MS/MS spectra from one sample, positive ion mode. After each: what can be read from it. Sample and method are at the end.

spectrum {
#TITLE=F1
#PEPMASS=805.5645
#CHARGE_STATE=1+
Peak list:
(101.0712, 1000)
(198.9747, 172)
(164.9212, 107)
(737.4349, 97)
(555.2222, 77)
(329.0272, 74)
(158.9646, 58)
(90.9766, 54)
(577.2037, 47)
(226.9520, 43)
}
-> Unassigned. It comes off at 13.1 min.

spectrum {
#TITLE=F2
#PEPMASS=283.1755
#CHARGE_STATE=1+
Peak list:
(89.0599, 1000) (C4H9O2+)
(133.0862, 446) (C6H13O3+)
(231.9001, 148)
(177.1129, 107) (C8H17O4+)
(259.8942, 87)
(283.1777, 85) (C12H27O7+ (precursor))
(236.8783, 75)
(208.8841, 49)
}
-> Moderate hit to Hexaethylene glycol, OCCOCCOCCOCCOCCOCCO; C12H26O7 as [M+H]+. The formula is firmer than the structure. Class: Organooxygen compounds. It comes off at 13.3 min.

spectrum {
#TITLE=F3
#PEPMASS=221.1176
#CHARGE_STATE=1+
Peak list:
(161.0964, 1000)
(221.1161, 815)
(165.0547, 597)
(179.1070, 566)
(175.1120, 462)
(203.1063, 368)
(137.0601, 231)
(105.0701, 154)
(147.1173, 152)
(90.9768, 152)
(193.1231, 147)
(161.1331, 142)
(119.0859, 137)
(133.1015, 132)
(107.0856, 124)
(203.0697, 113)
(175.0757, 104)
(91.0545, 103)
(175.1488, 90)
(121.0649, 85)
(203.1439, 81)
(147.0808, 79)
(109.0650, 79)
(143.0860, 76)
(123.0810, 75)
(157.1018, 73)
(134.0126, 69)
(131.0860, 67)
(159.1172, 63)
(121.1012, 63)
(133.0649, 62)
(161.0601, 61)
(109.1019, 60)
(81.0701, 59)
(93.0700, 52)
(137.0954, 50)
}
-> Unknown. It comes off at 13.5 min.

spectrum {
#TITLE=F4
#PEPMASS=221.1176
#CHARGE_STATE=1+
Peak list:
(161.0964, 1000) (C11H13O+)
(221.1165, 950) (C13H17O3+ (precursor))
(165.0549, 596) (C9H9O3+)
(179.1070, 527) (C11H15O2+)
(203.1063, 390) (C13H15O2+)
(175.1123, 336) (C12H15O+)
(137.0602, 226) (C8H9O2+)
(147.1170, 170) (C11H15+)
(119.0856, 168) (C9H11+)
(133.1015, 145) (C10H13+)
(175.0761, 120) (C11H11O2+)
(193.1234, 117) (C12H17O2+)
(90.9768, 102)
(123.0805, 100) (C8H11O+)
(175.1487, 96)
(105.0702, 96) (C8H9+)
(107.0858, 94) (C8H11+)
(203.0708, 89)
(121.1012, 86) (C9H13+)
(121.0653, 85) (C8H9O+)
(109.0646, 82) (C7H9O+)
(135.0807, 77) (C9H11O+)
(147.0804, 69) (C10H11O+)
(133.0652, 69) (C9H9O+)
(81.0702, 67) (C6H9+)
(143.0862, 64) (C11H11+)
(161.0594, 61) (C10H9O2+)
(93.0701, 60) (C7H9+)
(161.1325, 60)
(203.1435, 59)
(91.0545, 58) (C7H7+)
(95.0857, 56) (C7H11+)
(163.1121, 53) (C11H15O+)
(159.1168, 49) (C12H15+)
(137.0962, 48) (C9H13O+)
(163.0754, 47) (C10H11O2+)
}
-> The ion is C13H17O3+. (p = 1.00). It comes off at 13.6 min.
Possible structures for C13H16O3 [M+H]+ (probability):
- 11% CC(=O)C=CC12OC1(C)C=CC(=O)C2(C)C
- 89% not listed

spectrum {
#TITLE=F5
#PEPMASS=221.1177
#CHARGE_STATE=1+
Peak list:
(161.0965, 1000) (C11H13O+)
(221.1165, 977) (C13H17O3+ (precursor))
(165.0552, 748) (C9H9O3+)
(179.1069, 549) (C11H15O2+)
(175.1124, 471) (C12H15O+)
(203.1064, 367) (C13H15O2+)
(137.0602, 240) (C8H9O2+)
(133.1013, 213) (C10H13+)
(119.0860, 172) (C9H11+)
(175.0756, 140) (C11H11O2+)
(90.9770, 134)
(105.0702, 128) (C8H9+)
(193.1230, 126) (C12H17O2+)
(203.1434, 105)
(203.0701, 101)
(121.1015, 98) (C9H13+)
(147.0807, 97) (C10H11O+)
(161.0603, 85) (C10H9O2+)
(165.0919, 84) (C10H13O2+)
(151.0757, 83) (C9H11O2+)
(107.0862, 83) (C8H11+)
(157.1016, 82) (C12H13+)
(163.0759, 82) (C10H11O2+)
(109.0653, 79) (C7H9O+)
(175.1484, 78)
(83.0495, 75) (C5H7O+)
(131.0858, 71) (C10H11+)
(161.1328, 70)
(133.0649, 65) (C9H9O+)
(135.0803, 63) (C9H11O+)
(151.1124, 63) (C10H15O+)
(121.0655, 61) (C8H9O+)
(123.0805, 61) (C8H11O+)
(95.0856, 57) (C7H11+)
(137.0966, 57) (C9H13O+)
(147.1167, 56) (C11H15+)
}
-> C13H17O3+; most likely C13H16O3 as [M+H]+. No structure assigned. (p = 0.78). It comes off at 13.7 min.
Possible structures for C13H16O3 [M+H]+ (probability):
- 21% CC(=O)C=CC12OC1(C)C=CC(=O)C2(C)C
- 5% 7-tert-butyl-1-oxaspiro[4.5]deca-6,9-diene-2,8-dione, CC(C)(C)C1=CC2(C=CC1=O)CCC(=O)O2
- 74% not listed

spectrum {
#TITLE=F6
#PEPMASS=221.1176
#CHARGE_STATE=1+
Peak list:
(161.0963, 1000) (C11H13O+)
(221.1167, 866) (C13H17O3+ (precursor))
(165.0550, 537) (C9H9O3+)
(179.1070, 500) (C11H15O2+)
(175.1117, 381) (C12H15O+)
(203.1068, 317) (C13H15O2+)
(137.0603, 202) (C8H9O2+)
(90.9769, 182)
(119.0853, 151) (C9H11+)
(133.1015, 142) (C10H13+)
(147.1171, 134) (C11H15+)
(147.0807, 114) (C10H11O+)
(175.0757, 102) (C11H11O2+)
(193.1225, 99) (C12H17O2+)
(105.0700, 95) (C8H9+)
(157.1015, 91) (C12H13+)
(107.0853, 86) (C8H11+)
(161.1329, 85)
(137.0966, 82) (C9H13O+)
(91.0546, 66) (C7H7+)
(109.0654, 63) (C7H9O+)
(165.0918, 62) (C10H13O2+)
(203.1434, 62)
(203.0700, 62)
(163.1125, 61) (C11H15O+)
(93.0700, 59) (C7H9+)
(131.0859, 58) (C10H11+)
(175.1490, 56)
(163.0755, 55) (C10H11O2+)
(129.0696, 54) (C10H9+)
(161.0603, 54) (C10H9O2+)
(95.0493, 51) (C6H7O+)
(133.0646, 50) (C9H9O+)
(121.1009, 50) (C9H13+)
(143.0861, 50) (C11H11+)
(85.0285, 47) (C4H5O2+)
}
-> C13H17O3+; most likely C13H16O3 as [M+H]+. No structure assigned. (p = 0.78). It comes off at 13.8 min.
Possible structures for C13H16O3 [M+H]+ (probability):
- 21% CC(=O)C=CC12OC1(C)C=CC(=O)C2(C)C
- 5% 7-tert-butyl-1-oxaspiro[4.5]deca-6,9-diene-2,8-dione, CC(C)(C)C1=CC2(C=CC1=O)CCC(=O)O2
- 74% not listed

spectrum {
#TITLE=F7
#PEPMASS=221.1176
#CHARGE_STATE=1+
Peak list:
(161.0963, 1000) (C11H13O+)
(221.1162, 847) (C13H17O3+ (precursor))
(179.1071, 624) (C11H15O2+)
(165.0550, 559) (C9H9O3+)
(175.1122, 408) (C12H15O+)
(203.1069, 372) (C13H15O2+)
(137.0604, 246) (C8H9O2+)
(133.1016, 184) (C10H13+)
(147.1176, 142) (C11H15+)
(203.0709, 141)
(119.0858, 123) (C9H11+)
(105.0703, 113) (C8H9+)
(147.0807, 109) (C10H11O+)
(90.9769, 106)
(107.0858, 100) (C8H11+)
(193.1223, 94) (C12H17O2+)
(133.0651, 90) (C9H9O+)
(161.1331, 83)
(175.1479, 81)
(93.0701, 78) (C7H9+)
(95.0857, 76) (C7H11+)
(95.0489, 71) (C6H7O+)
(121.1014, 64) (C9H13+)
(109.0648, 63) (C7H9O+)
(135.0808, 62) (C9H11O+)
(91.0543, 62) (C7H7+)
(161.0598, 62) (C10H9O2+)
(175.0755, 61) (C11H11O2+)
(131.0857, 61) (C10H11+)
(97.0648, 59) (C6H9O+)
(123.0443, 59) (C7H7O2+)
(165.0924, 56)
(123.0805, 53) (C8H11O+)
(157.1012, 53) (C12H13+)
(81.0702, 52) (C6H9+)
(121.0644, 51) (C8H9O+)
}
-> C13H17O3+; most likely C13H16O3 as [M+H]+. No structure assigned. (p = 0.78). It comes off at 13.9 min.
Possible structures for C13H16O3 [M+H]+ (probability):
- 21% CC(=O)C=CC12OC1(C)C=CC(=O)C2(C)C
- 5% 7-tert-butyl-1-oxaspiro[4.5]deca-6,9-diene-2,8-dione, CC(C)(C)C1=CC2(C=CC1=O)CCC(=O)O2
- 74% not listed

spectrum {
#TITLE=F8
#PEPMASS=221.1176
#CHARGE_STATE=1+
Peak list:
(161.0964, 1000) (C11H13O+)
(221.1166, 938) (C13H17O3+ (precursor))
(165.0548, 665) (C9H9O3+)
(179.1069, 594) (C11H15O2+)
(175.1120, 440) (C12H15O+)
(203.1067, 330) (C13H15O2+)
(137.0598, 270) (C8H9O2+)
(133.1016, 169) (C10H13+)
(90.9769, 139)
(119.0857, 131) (C9H11+)
(105.0703, 122) (C8H9+)
(193.1232, 115) (C12H17O2+)
(203.0701, 105)
(147.1172, 98) (C11H15+)
(175.0760, 98) (C11H11O2+)
(147.0808, 88) (C10H11O+)
(161.1330, 88)
(85.0286, 79) (C4H5O2+)
(131.0858, 74) (C10H11+)
(157.1016, 74) (C12H13+)
(175.1491, 66)
(93.0701, 63) (C7H9+)
(163.0753, 62) (C10H11O2+)
(109.0651, 57) (C7H9O+)
(123.0803, 55) (C8H11O+)
(81.0703, 54) (C6H9+)
(137.0964, 51) (C9H13O+)
(143.0861, 49) (C11H11+)
(83.0495, 48) (C5H7O+)
(129.0712, 48)
(121.1012, 47) (C9H13+)
(107.0860, 47) (C8H11+)
(135.0809, 46) (C9H11O+)
(121.0651, 46) (C8H9O+)
(163.1111, 45) (C11H15O+)
(133.0649, 44) (C9H9O+)
}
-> C13H17O3+; most likely C13H16O3 as [M+H]+. No structure assigned. (p = 0.79). It comes off at 13.9 min.
Possible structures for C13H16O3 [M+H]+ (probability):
- 21% CC(=O)C=CC12OC1(C)C=CC(=O)C2(C)C
- 5% 7-tert-butyl-1-oxaspiro[4.5]deca-6,9-diene-2,8-dione, CC(C)(C)C1=CC2(C=CC1=O)CCC(=O)O2
- 74% not listed

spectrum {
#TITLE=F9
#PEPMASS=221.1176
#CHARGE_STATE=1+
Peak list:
(161.0964, 1000) (C11H13O+)
(221.1166, 994) (C13H17O3+ (precursor))
(165.0548, 666) (C9H9O3+)
(179.1069, 630) (C11H15O2+)
(175.1118, 438) (C12H15O+)
(203.1065, 403) (C13H15O2+)
(137.0599, 214) (C8H9O2+)
(119.0860, 183) (C9H11+)
(133.1014, 165) (C10H13+)
(105.0700, 150) (C8H9+)
(90.9769, 143)
(193.1228, 128) (C12H17O2+)
(147.1174, 114) (C11H15+)
(175.0756, 105) (C11H11O2+)
(95.0855, 89) (C7H11+)
(203.0700, 84)
(203.1438, 83)
(121.1014, 81) (C9H13+)
(109.0650, 77) (C7H9O+)
(147.0811, 73) (C10H11O+)
(161.0603, 73) (C10H9O2+)
(133.0647, 71) (C9H9O+)
(137.0967, 67) (C9H13O+)
(161.1329, 60)
(91.0543, 58) (C7H7+)
(157.1016, 58) (C12H13+)
(175.1477, 58)
(123.0807, 57) (C8H11O+)
(79.0544, 56) (C6H7+)
(93.0700, 55) (C7H9+)
(151.0755, 54) (C9H11O2+)
(81.0702, 50) (C6H9+)
(159.1173, 49) (C12H15+)
(165.0912, 47) (C10H13O2+)
(131.0853, 47) (C10H11+)
(85.0287, 46) (C4H5O2+)
}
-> C13H17O3+; most likely C13H16O3 as [M+H]+. No structure assigned. (p = 0.79). It comes off at 14.0 min.
Possible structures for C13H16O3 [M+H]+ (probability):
- 21% CC(=O)C=CC12OC1(C)C=CC(=O)C2(C)C
- 5% 7-tert-butyl-1-oxaspiro[4.5]deca-6,9-diene-2,8-dione, CC(C)(C)C1=CC2(C=CC1=O)CCC(=O)O2
- 74% not listed

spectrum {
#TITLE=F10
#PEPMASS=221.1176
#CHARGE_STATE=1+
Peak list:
(161.0964, 1000) (C11H13O+)
(221.1167, 943) (C13H17O3+ (precursor))
(179.1067, 595) (C11H15O2+)
(165.0549, 582) (C9H9O3+)
(175.1121, 396) (C12H15O+)
(203.1066, 348) (C13H15O2+)
(137.0598, 234) (C8H9O2+)
(133.1015, 154) (C10H13+)
(90.9768, 140)
(119.0859, 133) (C9H11+)
(147.1171, 117) (C11H15+)
(147.0806, 108) (C10H11O+)
(193.1229, 106) (C12H17O2+)
(175.1485, 99)
(175.0754, 91) (C11H11O2+)
(161.1333, 80)
(105.0702, 78) (C8H9+)
(157.1020, 77) (C12H13+)
(203.1436, 77)
(161.0599, 73) (C10H9O2+)
(203.0698, 71)
(123.0807, 70) (C8H11O+)
(85.0287, 69) (C4H5O2+)
(137.0963, 64) (C9H13O+)
(109.1016, 62) (C8H13+)
(81.0702, 59) (C6H9+)
(91.0547, 57) (C7H7+)
(163.1121, 56) (C11H15O+)
(95.0491, 56) (C6H7O+)
(143.0859, 50) (C11H11+)
(133.0647, 49) (C9H9O+)
(121.0649, 49) (C8H9O+)
(131.0859, 48) (C10H11+)
(93.0702, 46) (C7H9+)
(109.0645, 46) (C7H9O+)
(111.0449, 43) (C6H7O2+)
}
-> C13H17O3+; most likely C13H16O3 as [M+H]+. No structure assigned. (p = 0.79). It comes off at 14.1 min.
Possible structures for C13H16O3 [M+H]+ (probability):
- 21% CC(=O)C=CC12OC1(C)C=CC(=O)C2(C)C
- 5% 7-tert-butyl-1-oxaspiro[4.5]deca-6,9-diene-2,8-dione, CC(C)(C)C1=CC2(C=CC1=O)CCC(=O)O2
- 74% not listed

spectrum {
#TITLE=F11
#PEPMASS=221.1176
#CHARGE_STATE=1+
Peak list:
(161.0963, 1000) (C11H13O+)
(221.1165, 879) (C13H17O3+ (precursor))
(165.0549, 585) (C9H9O3+)
(179.1069, 580) (C11H15O2+)
(203.1064, 347) (C13H15O2+)
(175.1118, 342) (C12H15O+)
(137.0599, 252) (C8H9O2+)
(90.9768, 168)
(133.1014, 166) (C10H13+)
(147.0809, 124) (C10H11O+)
(105.0702, 116) (C8H9+)
(193.1223, 104) (C12H17O2+)
(119.0857, 103) (C9H11+)
(161.1329, 99)
(147.1174, 91) (C11H15+)
(175.0752, 89) (C11H11O2+)
(133.0648, 73) (C9H9O+)
(203.0692, 67)
(81.0702, 66) (C6H9+)
(157.1016, 65) (C12H13+)
(131.0859, 58) (C10H11+)
(163.0755, 55) (C10H11O2+)
(107.0856, 53) (C8H11+)
(151.0761, 53) (C9H11O2+)
(161.0606, 52) (C10H9O2+)
(203.1435, 51)
(95.0857, 51) (C7H11+)
(117.0702, 51) (C9H9+)
(121.1013, 51) (C9H13+)
(97.0649, 50) (C6H9O+)
(135.0808, 49) (C9H11O+)
(91.0543, 47) (C7H7+)
(109.0646, 45) (C7H9O+)
(165.0919, 45) (C10H13O2+)
(151.1126, 45) (C10H15O+)
(175.1479, 41)
}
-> C13H17O3+; most likely C13H16O3 as [M+H]+. No structure assigned. (p = 0.79). It comes off at 14.2 min.
Possible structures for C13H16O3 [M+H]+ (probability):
- 21% CC(=O)C=CC12OC1(C)C=CC(=O)C2(C)C
- 5% 7-tert-butyl-1-oxaspiro[4.5]deca-6,9-diene-2,8-dione, CC(C)(C)C1=CC2(C=CC1=O)CCC(=O)O2
- 74% not listed

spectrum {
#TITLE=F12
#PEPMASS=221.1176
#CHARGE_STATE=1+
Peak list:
(161.0964, 1000) (C11H13O+)
(221.1165, 945) (C13H17O3+ (precursor))
(165.0548, 682) (C9H9O3+)
(179.1069, 612) (C11H15O2+)
(203.1064, 371) (C13H15O2+)
(175.1118, 367) (C12H15O+)
(137.0599, 206) (C8H9O2+)
(119.0859, 176) (C9H11+)
(133.1013, 161) (C10H13+)
(105.0702, 135) (C8H9+)
(90.9769, 111)
(193.1223, 105) (C12H17O2+)
(147.1172, 99) (C11H15+)
(161.0601, 91) (C10H9O2+)
(203.1441, 86)
(147.0806, 82) (C10H11O+)
(109.0647, 79) (C7H9O+)
(137.0963, 70) (C9H13O+)
(131.0861, 68) (C10H11+)
(175.0760, 68) (C11H11O2+)
(159.1174, 68) (C12H15+)
(161.1328, 67)
(107.0858, 65) (C8H11+)
(121.1012, 62) (C9H13+)
(203.0694, 59)
(129.0698, 59) (C10H9+)
(91.0543, 57) (C7H7+)
(121.0646, 57) (C8H9O+)
(151.0757, 55) (C9H11O2+)
(179.0703, 54) (C10H11O3+)
(175.1489, 52)
(133.0651, 51) (C9H9O+)
(95.0495, 51) (C6H7O+)
(135.0799, 48) (C9H11O+)
(95.0857, 47) (C7H11+)
(123.0801, 47) (C8H11O+)
}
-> C13H17O3+; most likely C13H16O3 as [M+H]+. No structure assigned. (p = 0.79). It comes off at 14.3 min.
Possible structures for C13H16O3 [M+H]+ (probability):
- 21% CC(=O)C=CC12OC1(C)C=CC(=O)C2(C)C
- 5% 7-tert-butyl-1-oxaspiro[4.5]deca-6,9-diene-2,8-dione, CC(C)(C)C1=CC2(C=CC1=O)CCC(=O)O2
- 74% not listed

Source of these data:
Source given for the study: environmental samples
Instrument: Q Exactive
Study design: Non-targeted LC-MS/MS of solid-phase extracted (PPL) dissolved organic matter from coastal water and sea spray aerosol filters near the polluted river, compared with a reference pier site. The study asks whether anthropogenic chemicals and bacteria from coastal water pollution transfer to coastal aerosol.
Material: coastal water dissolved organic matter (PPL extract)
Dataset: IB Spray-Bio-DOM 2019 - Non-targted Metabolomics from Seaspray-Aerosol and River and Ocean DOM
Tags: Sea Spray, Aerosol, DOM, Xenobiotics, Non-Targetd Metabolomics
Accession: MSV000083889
